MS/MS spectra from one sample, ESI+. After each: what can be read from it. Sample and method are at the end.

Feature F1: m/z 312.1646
55.0579 = 213; 59.0505 = 110 <C3H7O+>; 73.0291 = 246 <C3H5O2+>; 82.9462 = 262; 239.1499 = 1000 <C10H23O6+>; 294.1559 = 370 <C12H24NO7+>; 312.1642 = 635 <C12H26NO8+ (precursor)>
Interpretation: Formula only (level 4): C12H25NO8, [M+H]+. RT 38.7 min.

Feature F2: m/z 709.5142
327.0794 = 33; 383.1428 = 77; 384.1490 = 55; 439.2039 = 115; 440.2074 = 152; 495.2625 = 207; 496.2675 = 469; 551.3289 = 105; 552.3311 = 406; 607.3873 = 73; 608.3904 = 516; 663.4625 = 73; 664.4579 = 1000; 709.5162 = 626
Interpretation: Unassigned. RT 37.0 min.

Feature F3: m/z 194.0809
51.0268 = 38; 55.0190 = 99 <C3H3O+>; 58.0671 = 122; 77.0396 = 514 <C6H5+>; 79.0564 = 135; 107.0490 = 1000 <C7H7O+>; 120.0848 = 59; 135.0446 = 721 <C8H7O2+>; 138.0569 = 63
Interpretation: Composition C10H12NO3+; not identified further. RT 40.5 min.

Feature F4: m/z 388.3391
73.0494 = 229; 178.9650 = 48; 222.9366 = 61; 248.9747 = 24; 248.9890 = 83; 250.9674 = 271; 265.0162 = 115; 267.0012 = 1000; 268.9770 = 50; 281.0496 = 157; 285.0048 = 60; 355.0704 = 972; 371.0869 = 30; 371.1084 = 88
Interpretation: Unknown. RT 39.8 min.

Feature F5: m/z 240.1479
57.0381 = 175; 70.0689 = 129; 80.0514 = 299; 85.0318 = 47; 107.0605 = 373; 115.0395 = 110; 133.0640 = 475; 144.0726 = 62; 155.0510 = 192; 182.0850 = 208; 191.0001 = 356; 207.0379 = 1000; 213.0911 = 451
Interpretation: No annotation. RT 37.0 min.

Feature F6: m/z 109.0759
50.0193 = 172; 54.0494 = 107; 57.9376 = 74; 63.0271 = 290; 65.0397 = 1000 <C5H5+>; 66.0361 = 119; 66.0487 = 277; 67.0400 = 40; 67.0521 = 160; 80.0488 = 652 <C5H6N+>; 81.0510 = 175; 92.0483 = 654 <C6H6N+>; 93.0549 = 983; 109.0746 = 102
Interpretation: Likely formula C6H8N2 ([M+H]+, ion C6H9N2+). RT 40.0 min.

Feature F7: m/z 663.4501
136.0663 = 20; 251.0393 = 26; 327.0604 = 41; 327.0811 = 197; 383.1407 = 258 <C22H24O4P+>; 439.1998 = 552; 495.2662 = 1000 <C30H40O4P+>; 551.3304 = 698 <C34H48O4P+>; 607.3904 = 769 <C38H56O4P+>; 663.4456 = 558
Interpretation: Tris(2,4-di-tert-butylphenyl)phosphate, C42H63O4P, [M+H]+, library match (level 2). SMILES CC(C)(C)c1ccc(OP(=O)(Oc2ccc(C(C)(C)C)cc2C(C)(C)C)Oc2ccc(C(C)(C)C)cc2C(C)(C)C)c(C(C)(C)C)c1. Belongs to Organic acids and derivatives / Organic phosphoric acids and derivatives. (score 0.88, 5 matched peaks). RT 37.0 min.

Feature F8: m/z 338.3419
55.0581 = 265; 57.0739 = 224; 69.0726 = 351; 71.0876 = 125; 81.0714 = 148; 83.0873 = 310; 95.0868 = 161 <C7H11+>; 97.1024 = 221 <C7H13+>; 121.1026 = 137 <C9H13+>; 135.1173 = 220 <C10H15+>; 149.1331 = 188 <C11H17+>; 303.3059 = 473 <C22H39+>; 321.3166 = 542 <C22H41O+>; 338.3424 = 1000 <C22H44NO+ (precursor)>
Interpretation: Likely formula C22H43NO ([M+H]+, ion C22H44NO+). Class: Fatty Acyls. RT 36.4 min.

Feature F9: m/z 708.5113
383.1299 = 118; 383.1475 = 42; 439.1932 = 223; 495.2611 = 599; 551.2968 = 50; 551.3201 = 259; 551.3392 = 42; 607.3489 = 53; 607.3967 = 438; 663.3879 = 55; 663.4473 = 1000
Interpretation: Not annotated. RT 36.2 min.

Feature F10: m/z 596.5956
283.2652 = 32 <C18H35O2+>; 311.2929 = 141 <C20H39O2+>; 312.2939 = 10; 312.3239 = 169 <C20H42NO+>; 340.3509 = 20; 596.5984 = 1000 <C38H78NO3+ (precursor)>
Interpretation: Composition C38H78NO3+; not identified further. RT 37.2 min.

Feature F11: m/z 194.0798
50.0234 = 56; 58.0683 = 97; 77.0410 = 305; 79.0575 = 56; 107.0487 = 801 <C7H7O+>; 135.0436 = 1000 <C8H7O2+>; 176.1060 = 63; 178.0648 = 21; 179.0790 = 32
Interpretation: Composition C10H12NO3+; not identified further. RT 36.7 min.

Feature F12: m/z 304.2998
58.0660 = 71 <C3H8N+>; 58.0724 = 15; 65.0417 = 63; 91.0545 = 557 <C7H7+>; 188.0305 = 40; 212.2376 = 391 <C14H30N+>; 304.2994 = 1000 <C21H38N+ (precursor)>
Interpretation: Benzododecinium, CCCCCCCCCCCC[N+](C)(C)Cc1ccccc1 or a close isomer (C21H38N, [M]+). RT 36.2 min.
Ranked candidates for C21H38N [M]+: Benzododecinium, CCCCCCCCCCCC[N+](C)(C)Cc1ccccc1: 0.48 | not listed: 0.52

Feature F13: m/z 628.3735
134.0597 = 26 <C8H8NO+>; 136.0402 = 37 <C7H6NO2+>; 375.1269 = 5; 404.1241 = 138 <C22H18N3O5+>; 516.2505 = 167 <C30H34N3O5+>; 628.3740 = 1000 <C38H50N3O5+ (precursor)>
Interpretation: [M+H]+ of C38H49N3O5: Bemotrizinol, CCCCC(CC)COc1ccc(-c2nc(-c3ccc(OC)cc3)nc(-c3ccc(OCC(CC)CCCC)cc3O)n2)c(O)c1. RT 37.3 min.
Ranked candidates for C38H49N3O5 [M+H]+: Bemotrizinol, CCCCC(CC)COc1ccc(-c2nc(-c3ccc(OC)cc3)nc(-c3ccc(OCC(CC)CCCC)cc3O)n2)c(O)c1: 0.94 | not listed: 0.06

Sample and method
Source given for the study: vinegar
Acquired on: Agilent 5977B,  TripleTOF5600
Sample: material: commercial vinegar
Study: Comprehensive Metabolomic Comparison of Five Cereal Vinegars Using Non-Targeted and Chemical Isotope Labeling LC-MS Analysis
Tags: GC-MS, LC-MS
